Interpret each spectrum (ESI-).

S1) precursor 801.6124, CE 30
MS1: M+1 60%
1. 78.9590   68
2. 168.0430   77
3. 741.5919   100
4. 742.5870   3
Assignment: Lipid: SM 38:2;O2 (C43H85N2O6P, [M+HCOO]-). Only the total of carbons and double bonds is known. RT 18.6 min.

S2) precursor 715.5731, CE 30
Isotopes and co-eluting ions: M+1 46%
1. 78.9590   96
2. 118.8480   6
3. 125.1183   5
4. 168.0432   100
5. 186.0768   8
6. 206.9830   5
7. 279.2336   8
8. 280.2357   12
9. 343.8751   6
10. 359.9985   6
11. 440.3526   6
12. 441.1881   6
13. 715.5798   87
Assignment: Fragments: 279.2336 C18H31O2-, 168.0432 C4H11NO4P-, 78.9590 O3P-. Ion C40H80N2O6P-, likely [M-H]- of C40H81N2O6P; structure open. RT 18.3 min.

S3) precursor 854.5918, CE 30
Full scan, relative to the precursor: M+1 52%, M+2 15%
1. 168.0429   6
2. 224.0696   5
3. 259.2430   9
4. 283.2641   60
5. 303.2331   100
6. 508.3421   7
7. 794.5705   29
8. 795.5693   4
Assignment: Lipid: PC 18:0_20:4 (C46H84NO8P, [M+HCOO]-). Chain lengths come from the fragments; sn-positions and double-bond positions are open. RT 18.4 min.

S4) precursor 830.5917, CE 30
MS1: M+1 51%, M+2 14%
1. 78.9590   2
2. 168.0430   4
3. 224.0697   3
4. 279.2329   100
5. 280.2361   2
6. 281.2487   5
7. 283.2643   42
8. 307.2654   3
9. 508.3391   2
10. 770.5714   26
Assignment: Fragments are those of a phosphatidylcholine. Mass fits PC 18:0_18:2, C44H84NO8P, as [M+HCOO]-. RT 18.6 min.

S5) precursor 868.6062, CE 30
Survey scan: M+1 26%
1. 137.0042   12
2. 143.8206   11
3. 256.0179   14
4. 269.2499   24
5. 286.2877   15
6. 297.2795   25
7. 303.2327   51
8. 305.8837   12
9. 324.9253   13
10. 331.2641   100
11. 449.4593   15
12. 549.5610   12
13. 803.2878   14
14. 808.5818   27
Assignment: Fragments are those of a phosphatidylcholine. Mass fits PC 39:4, C47H86NO8P, as [M+HCOO]-. Sum composition; the individual chains are not resolved. RT 18.7 min.

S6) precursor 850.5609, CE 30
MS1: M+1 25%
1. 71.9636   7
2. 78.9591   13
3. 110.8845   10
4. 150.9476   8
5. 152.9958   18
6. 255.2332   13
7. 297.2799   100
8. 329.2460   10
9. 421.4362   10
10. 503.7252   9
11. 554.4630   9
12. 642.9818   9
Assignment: Ion C47H81NO10P-, likely [M-H]- of C47H82NO10P; structure open. Class: Glycerophospholipids. RT 18.6 min.

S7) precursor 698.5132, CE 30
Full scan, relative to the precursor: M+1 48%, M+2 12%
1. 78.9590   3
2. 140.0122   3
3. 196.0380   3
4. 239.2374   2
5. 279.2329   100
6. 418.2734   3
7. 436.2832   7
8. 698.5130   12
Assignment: Peaks explained: 436.2832 C21H43NO6P-, 279.2329 C18H31O2-. Ion C39H73NO7P-, likely [M-H]- of C39H74NO7P; structure open. Class: Glycerophospholipids. RT 18.6 min.

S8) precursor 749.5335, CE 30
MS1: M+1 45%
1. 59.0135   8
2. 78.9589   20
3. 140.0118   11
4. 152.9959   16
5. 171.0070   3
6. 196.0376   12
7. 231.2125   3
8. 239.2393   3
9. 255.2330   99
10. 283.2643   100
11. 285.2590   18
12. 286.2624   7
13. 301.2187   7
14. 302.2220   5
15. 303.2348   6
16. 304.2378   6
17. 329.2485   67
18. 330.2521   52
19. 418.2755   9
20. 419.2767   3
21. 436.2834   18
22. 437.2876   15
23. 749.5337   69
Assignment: Assigned ions: 329.2485 C22H33O2-, 283.2643 C18H35O2-, 255.2330 C16H31O2-. Head-group and chain ions give phosphatidylglycerol (or its isomer BMP): PG 16:0_18:0, C40H79O10P, [M-H]-. RT 18.7 min.

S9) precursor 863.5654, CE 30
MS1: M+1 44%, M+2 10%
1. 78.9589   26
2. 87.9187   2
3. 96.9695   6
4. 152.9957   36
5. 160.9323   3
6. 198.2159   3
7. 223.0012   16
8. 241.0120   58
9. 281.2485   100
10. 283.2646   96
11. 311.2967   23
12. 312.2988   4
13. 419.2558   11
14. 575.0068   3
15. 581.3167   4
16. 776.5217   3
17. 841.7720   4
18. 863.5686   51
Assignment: Peaks explained: 283.2646 C18H35O2-, 281.2485 C18H33O2-, 241.0120 C6H10O8P-, 152.9957 C3H6O5P-. Head-group and chain ions give phosphatidylinositol: PI 18:0_18:1, C45H85O13P, [M-H]-. Double-bond positions are not determined. RT 18.3 min.

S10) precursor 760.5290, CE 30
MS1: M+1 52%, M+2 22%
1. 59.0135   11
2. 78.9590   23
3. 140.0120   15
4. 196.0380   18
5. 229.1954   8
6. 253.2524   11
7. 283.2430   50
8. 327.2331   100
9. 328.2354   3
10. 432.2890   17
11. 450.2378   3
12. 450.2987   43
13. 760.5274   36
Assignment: Assigned ions: 450.2987 C22H45NO6P-, 327.2331 C22H31O2-, 283.2430 C21H31-. Ion C44H75NO7P-, likely [M-H]- of C44H76NO7P; structure open. Class: Glycerophospholipids. RT 18.5 min.

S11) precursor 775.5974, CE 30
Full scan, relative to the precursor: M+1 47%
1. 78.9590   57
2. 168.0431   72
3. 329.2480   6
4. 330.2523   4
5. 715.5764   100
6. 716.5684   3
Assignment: SM 36:1;O2, C41H83N2O6P, [M+HCOO]-; sphingomyelin by its class-specific fragments. Only the total of carbons and double bonds is known. RT 18.4 min.

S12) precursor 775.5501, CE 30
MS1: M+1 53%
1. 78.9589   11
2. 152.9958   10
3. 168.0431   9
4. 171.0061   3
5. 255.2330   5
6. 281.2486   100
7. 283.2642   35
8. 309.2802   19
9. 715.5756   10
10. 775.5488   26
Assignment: [M-H]- of PG 18:0_18:1, C42H81O10P (rule-based lipid annotation). Chain lengths come from the fragments; sn-positions and double-bond positions are open. RT 18.7 min.

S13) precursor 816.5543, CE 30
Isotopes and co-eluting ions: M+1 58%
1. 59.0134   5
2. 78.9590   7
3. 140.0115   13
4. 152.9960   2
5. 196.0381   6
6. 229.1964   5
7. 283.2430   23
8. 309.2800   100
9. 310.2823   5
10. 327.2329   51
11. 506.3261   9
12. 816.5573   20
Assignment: [M-H]- of PE 20:1_22:6, C47H80NO8P (rule-based lipid annotation). RT 18.6 min.

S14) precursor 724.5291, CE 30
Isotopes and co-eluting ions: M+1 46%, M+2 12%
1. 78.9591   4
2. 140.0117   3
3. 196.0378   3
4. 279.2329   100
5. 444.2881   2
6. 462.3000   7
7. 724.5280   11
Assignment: Ion C41H75NO7P-, likely [M-H]- of C41H76NO7P; structure open. Class: Glycerophospholipids. RT 18.7 min.

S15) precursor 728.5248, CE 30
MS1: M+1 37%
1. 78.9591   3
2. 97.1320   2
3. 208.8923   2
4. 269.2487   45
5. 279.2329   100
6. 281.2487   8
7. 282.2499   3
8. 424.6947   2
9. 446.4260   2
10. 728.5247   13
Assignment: Assigned ions: 279.2329 C18H31O2-, 269.2487 C17H33O2-. Ion C40H75NO8P-, likely [M-H]- of C40H76NO8P; structure open. Class: Glycerophospholipids. RT 18.5 min.

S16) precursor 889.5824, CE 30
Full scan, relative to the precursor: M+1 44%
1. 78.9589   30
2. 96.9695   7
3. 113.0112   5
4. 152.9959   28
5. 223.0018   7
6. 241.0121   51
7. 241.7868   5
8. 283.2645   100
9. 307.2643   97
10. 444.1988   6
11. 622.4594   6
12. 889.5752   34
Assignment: [M-H]- of PI 18:0_20:2, C47H87O13P (rule-based lipid annotation). Chain lengths come from the fragments; sn-positions and double-bond positions are open. RT 18.4 min.

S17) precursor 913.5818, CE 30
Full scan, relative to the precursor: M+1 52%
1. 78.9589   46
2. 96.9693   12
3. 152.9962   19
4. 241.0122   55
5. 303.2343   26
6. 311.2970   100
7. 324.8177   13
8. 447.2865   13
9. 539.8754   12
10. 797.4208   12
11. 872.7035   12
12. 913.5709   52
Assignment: Fragments are those of a phosphatidylinositol. Mass fits PI 20:0_20:4, C49H87O13P, as [M-H]-. Double-bond positions are not determined. RT 18.4 min.

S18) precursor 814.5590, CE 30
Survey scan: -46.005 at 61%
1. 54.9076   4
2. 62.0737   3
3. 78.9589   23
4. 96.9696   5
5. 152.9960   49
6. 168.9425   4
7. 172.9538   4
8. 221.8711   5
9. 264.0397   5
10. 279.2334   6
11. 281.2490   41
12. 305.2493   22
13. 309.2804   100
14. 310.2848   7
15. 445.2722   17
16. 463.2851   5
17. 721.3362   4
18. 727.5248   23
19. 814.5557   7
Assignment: Head-group and chain ions give phosphatidylserine: PS 18:1_20:1, C44H82NO10P, [M-H]-. Chain lengths come from the fragments; sn-positions and double-bond positions are open. RT 18.6 min.

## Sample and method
Mass spectrometer: Thermo Q Exactive Orbitrap
This injection: run type: pooled QC; method: negative mode; sample source: Heart; treatment: Control Diet; genotype: WT
Study: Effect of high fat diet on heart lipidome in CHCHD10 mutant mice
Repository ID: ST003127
